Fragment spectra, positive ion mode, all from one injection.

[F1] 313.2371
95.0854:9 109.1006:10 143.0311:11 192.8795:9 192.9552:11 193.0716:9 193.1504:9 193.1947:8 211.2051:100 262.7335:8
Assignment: Ion formula C18H33O4+; adduct and structure open. RT = 585 s.
Assigned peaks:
  211.2051 C14H27O+
  193.1947 C14H25+
  109.1006 C8H13+
  95.0854 C7H11+

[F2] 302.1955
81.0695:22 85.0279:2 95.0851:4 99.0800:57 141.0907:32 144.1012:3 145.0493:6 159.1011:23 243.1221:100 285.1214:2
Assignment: Ion formula C15H28NO5+; adduct and structure open. RT = 310 s.
Assigned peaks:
  243.1221 C12H19O5+ loss of C3H9N
  159.1011 C8H15O3+
  145.0493 C6H9O4+
  141.0907 C8H13O2+
  99.0800 C6H11O+
  95.0851 C7H11+
  81.0695 C6H9+

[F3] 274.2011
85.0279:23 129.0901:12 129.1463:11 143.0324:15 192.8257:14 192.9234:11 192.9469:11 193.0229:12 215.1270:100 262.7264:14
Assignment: Ion formula C14H28NO4+; adduct and structure open. RT = 378 s.
Assigned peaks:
  215.1270 C11H19O4+ loss of C3H9N
  129.0901 C7H13O2+
  85.0279 C4H5O2+

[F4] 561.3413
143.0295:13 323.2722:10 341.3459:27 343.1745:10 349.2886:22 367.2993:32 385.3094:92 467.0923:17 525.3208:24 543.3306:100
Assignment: Ion formula C32H49O8+; adduct and structure open. RT = 500 s.
Assigned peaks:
  543.3306 C32H47O7+ loss of H2O
  525.3208 C32H45O6+ loss of 2 H2O
  385.3094 C26H41O2+
  367.2993 C26H39O+
  349.2886 C26H37+
  343.1745 C17H27O7+
  323.2722 C24H35+

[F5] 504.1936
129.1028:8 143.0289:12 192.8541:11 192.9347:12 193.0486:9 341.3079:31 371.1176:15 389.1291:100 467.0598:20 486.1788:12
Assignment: Unknown. RT = 89 s

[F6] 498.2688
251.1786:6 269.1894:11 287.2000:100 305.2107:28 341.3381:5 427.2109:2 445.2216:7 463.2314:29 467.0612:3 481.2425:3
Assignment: Likely formula C25H36O9 ([M+NH4]+, ion C25H40NO9+). RT = 461 s.
Assigned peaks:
  463.2314 C25H35O8+ loss of H2O + NH3
  445.2216 C25H33O7+ loss of 2 H2O + NH3
  305.2107 C19H29O3+
  287.2000 C19H27O2+
  269.1894 C19H25O+
  251.1786 C19H23+
Candidates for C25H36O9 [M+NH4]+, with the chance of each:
  11-Oxo-androsterone glucuronide, CC12CC(=O)C3C(CCC4CC(OC5OC(C(=O)O)C(O)C(O)C5O)CCC43C)C1CCC2=O, p=31%
  something else, p=69%

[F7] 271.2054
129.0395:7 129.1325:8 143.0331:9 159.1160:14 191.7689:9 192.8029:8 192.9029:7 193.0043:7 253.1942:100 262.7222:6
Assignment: Ion formula C19H27O+; adduct and structure open. RT = 444 s.
Assigned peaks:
  253.1942 C19H25+ loss of H2O
  159.1160 C12H15+
Candidates, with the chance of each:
  Androsta-3,5-dien-17-one, CC12CCC3C(CC=C4C=CCCC43C)C1CCC2=O as [M+H]+, p=15%
  CC1=CC2=CCC3C(CCC4(C)C(=O)CCC34)C2CC1 as [M+H]+, p=10%
  CC12CCCCC1=CCC1C2=CCC2(C)C(=O)CCC12 as [M+H]+, p=6%
  Dehydroepiandrosterone, CC12CCC3C(CC=C4CC(O)CCC43C)C1CCC2=O as [M+H-H2O]+, p=5%
  something else, p=64%

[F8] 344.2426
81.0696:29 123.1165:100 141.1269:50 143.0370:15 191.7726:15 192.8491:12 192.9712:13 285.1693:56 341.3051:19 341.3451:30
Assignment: Ion formula C18H34NO5+; adduct and structure open. RT = 453 s.
Assigned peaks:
  285.1693 C15H25O5+ loss of C3H9N
  141.1269 C9H17O+
  123.1165 C9H15+
  81.0696 C6H9+

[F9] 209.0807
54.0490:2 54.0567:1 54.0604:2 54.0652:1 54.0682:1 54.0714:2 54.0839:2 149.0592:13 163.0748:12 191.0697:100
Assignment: Ion formula C11H13O4+; adduct and structure open. RT = 239 s.
Assigned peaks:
  191.0697 C11H11O3+ loss of H2O
  163.0748 C10H11O2+ loss of CH2O2
  149.0592 C9H9O2+ loss of C2H4O2

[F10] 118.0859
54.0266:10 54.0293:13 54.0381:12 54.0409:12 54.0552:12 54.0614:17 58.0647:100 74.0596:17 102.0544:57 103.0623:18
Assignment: Ion formula C5H12NO2+; adduct and structure open. RT = 61 s.
Assigned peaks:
  102.0544 C4H8NO2+ loss of CH4
  74.0596 C3H8NO+ loss of C2H4O
  58.0647 C3H8N+ loss of C2H4O2

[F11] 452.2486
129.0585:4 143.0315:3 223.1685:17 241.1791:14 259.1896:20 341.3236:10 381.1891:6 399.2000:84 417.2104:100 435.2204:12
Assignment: Best ion formula, uncertain: C20H38NO10+. RT = 435 s.
Assigned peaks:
  435.2204 C20H35O10+ loss of NH3
  417.2104 C20H33O9+ loss of H2O + NH3
  399.2000 C20H31O8+ loss of 2 H2O + NH3
  381.1891 C20H29O7+ loss of H9NO3
  259.1896 C14H27O4+
  241.1791 C14H25O3+
  223.1685 C14H23O2+

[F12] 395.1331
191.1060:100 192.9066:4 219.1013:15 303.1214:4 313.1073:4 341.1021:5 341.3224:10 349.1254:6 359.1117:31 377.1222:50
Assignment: Ion formula C19H23O9+; adduct and structure open. RT = 386 s.
Assigned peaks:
  377.1222 C19H21O8+ loss of H2O
  359.1117 C19H19O7+ loss of 2 H2O
  341.1021 C19H17O6+ loss of 3 H2O
  313.1073 C18H17O5+ loss of CH6O4
  303.1214 C17H19O5+ loss of C2H4O4
  219.1013 C13H15O3+
  191.1060 C12H15O2+

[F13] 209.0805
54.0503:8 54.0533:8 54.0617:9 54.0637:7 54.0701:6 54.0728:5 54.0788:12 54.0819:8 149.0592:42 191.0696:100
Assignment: Ion formula C11H13O4+; adduct and structure open. RT = 294 s.
Assigned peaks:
  191.0696 C11H11O3+ loss of H2O
  149.0592 C9H9O2+ loss of C2H4O2

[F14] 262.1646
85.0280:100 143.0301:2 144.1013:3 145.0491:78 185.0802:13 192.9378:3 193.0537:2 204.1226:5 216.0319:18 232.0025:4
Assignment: [M+H]+ of CAR 5:0;O, C12H23NO5 (rule-based lipid annotation). RT = 94 s.
Assigned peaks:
  204.1226 C9H18NO4+ loss of C3H6O
  185.0802 C9H13O4+ loss of C3H11NO
  145.0491 C6H9O4+
  85.0280 C4H5O2+

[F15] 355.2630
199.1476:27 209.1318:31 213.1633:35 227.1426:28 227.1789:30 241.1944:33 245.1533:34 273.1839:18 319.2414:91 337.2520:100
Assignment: Likely formula C24H38O4 ([M+H-2H2O]+, ion C24H35O2+). RT = 557 s.
Assigned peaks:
  337.2520 C24H33O+ loss of H2O
  319.2414 C24H31+ loss of 2 H2O
  273.1839 C18H25O2+ loss of C6H10
  245.1533 C16H21O2+
  241.1944 C18H25+
  227.1789 C17H23+
  227.1426 C16H19O+
  213.1633 C16H21+
  209.1318 C16H17+
  199.1476 C15H19+
Candidates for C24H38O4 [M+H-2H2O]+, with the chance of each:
  Apocholic acid, CC(CCC(=O)O)C1CCC2=C3CCC4CC(O)CCC4(C)C3CC(O)C21C, p=36%
  CC(CCC(=O)O)C1CCC2C3C(O)CC4CCC=CC4(C)C3CC(O)C12C, p=16%
  3alpha,7beta-Dihydroxy-5beta-chol-22-en-24-oic Acid, CC(C=CC(=O)O)C1CCC2C3C(O)CC4CC(O)CCC4(C)C3CCC12C, p=9%
  something else, p=39%

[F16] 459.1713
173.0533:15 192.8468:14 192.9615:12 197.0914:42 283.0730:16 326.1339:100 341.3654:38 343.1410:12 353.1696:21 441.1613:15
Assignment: No confident match or formula. RT = 191 s

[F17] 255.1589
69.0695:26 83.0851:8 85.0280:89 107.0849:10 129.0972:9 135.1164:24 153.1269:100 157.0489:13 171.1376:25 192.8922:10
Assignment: Likely formula C14H22O4 ([M+H]+, ion C14H23O4+). RT = 479 s.
Assigned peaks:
  171.1376 C10H19O2+ loss of C4H4O2
  157.0489 C7H9O4+ loss of C7H14
  153.1269 C10H17O+
  135.1164 C10H15+
  107.0849 C8H11+
  85.0280 C4H5O2+
  83.0851 C6H11+
  69.0695 C5H9+

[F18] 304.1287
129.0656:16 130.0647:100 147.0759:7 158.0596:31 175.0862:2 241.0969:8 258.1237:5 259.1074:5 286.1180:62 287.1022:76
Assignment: Likely formula C15H17N3O4 ([M+H]+, ion C15H18N3O4+). RT = 312 s.
Assigned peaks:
  287.1022 C15H15N2O4+ loss of NH3
  286.1180 C15H16N3O3+ loss of H2O
  259.1074 C14H15N2O3+ loss of CH3NO
  258.1237 C14H16N3O2+ loss of CH2O2
  241.0969 C14H13N2O2+ loss of CH5NO2
  158.0596 C10H8NO+
  147.0759 C5H11N2O3+
  130.0647 C9H8N+
  129.0656 C5H9N2O2+
Candidates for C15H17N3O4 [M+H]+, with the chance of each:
  indol-3-ylacetylglutamine, NC(=O)CCC(NC(=O)Cc1c[nH]c2ccccc12)C(=O)O, p=38%
  NC(=O)CCC(NC(=O)Cc1cc2ccccc2[nH]1)C(=O)O, p=4%
  something else, p=58%

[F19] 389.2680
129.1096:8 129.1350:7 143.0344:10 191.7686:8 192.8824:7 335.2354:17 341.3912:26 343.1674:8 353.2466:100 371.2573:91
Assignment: Likely formula C24H36O4 ([M+H]+, ion C24H37O4+). RT = 534 s.
Assigned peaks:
  371.2573 C24H35O3+ loss of H2O
  353.2466 C24H33O2+ loss of 2 H2O
  335.2354 C24H31O+ loss of 3 H2O
Candidates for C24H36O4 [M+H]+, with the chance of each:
  3,12-Diketocholanic acid, CC(CCC(=O)O)C1CCC2C3CCC4CC(=O)CCC4(C)C3CC(=O)C12C, p=23%
  3beta-Hydroxy-11-oxo-5beta-chol-8-en-24-oic Acid, CC(CCC(=O)O)C1CCC2C3=C(C(=O)CC21C)C1(C)CCC(O)CC1CC3, p=15%
  3alpha-Hydroxy-15-oxo-5beta-chol-8-en-24-oic Acid, CC(CCC(=O)O)C1CC(=O)C2C3=C(CCC21C)C1(C)CCC(O)CC1CC3, p=8%
  something else, p=54%

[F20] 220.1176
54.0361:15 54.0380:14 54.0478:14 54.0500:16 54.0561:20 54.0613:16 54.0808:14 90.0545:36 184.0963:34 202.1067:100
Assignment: Ion formula C9H18NO5+; adduct and structure open. RT = 163 s.
Assigned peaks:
  202.1067 C9H16NO4+ loss of H2O
  184.0963 C9H14NO3+ loss of 2 H2O
  90.0545 C3H8NO2+
Candidates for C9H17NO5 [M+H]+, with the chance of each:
  pantothenic acid, CC(C)(CO)C(O)C(=O)NCCC(=O)O, p=32%
  Hyacinthacine c4, CC1C(O)C(O)C2C(O)C(O)C(CO)N12, p=16%
  something else, p=52%

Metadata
Species: Homo sapiens
Mass spectrometer: LTQ Orbitrap
Treatment: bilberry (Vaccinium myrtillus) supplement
Time: 48 h
Method: positive ionization, DDA, LTQ Orbitrap
Material: urine
Dataset: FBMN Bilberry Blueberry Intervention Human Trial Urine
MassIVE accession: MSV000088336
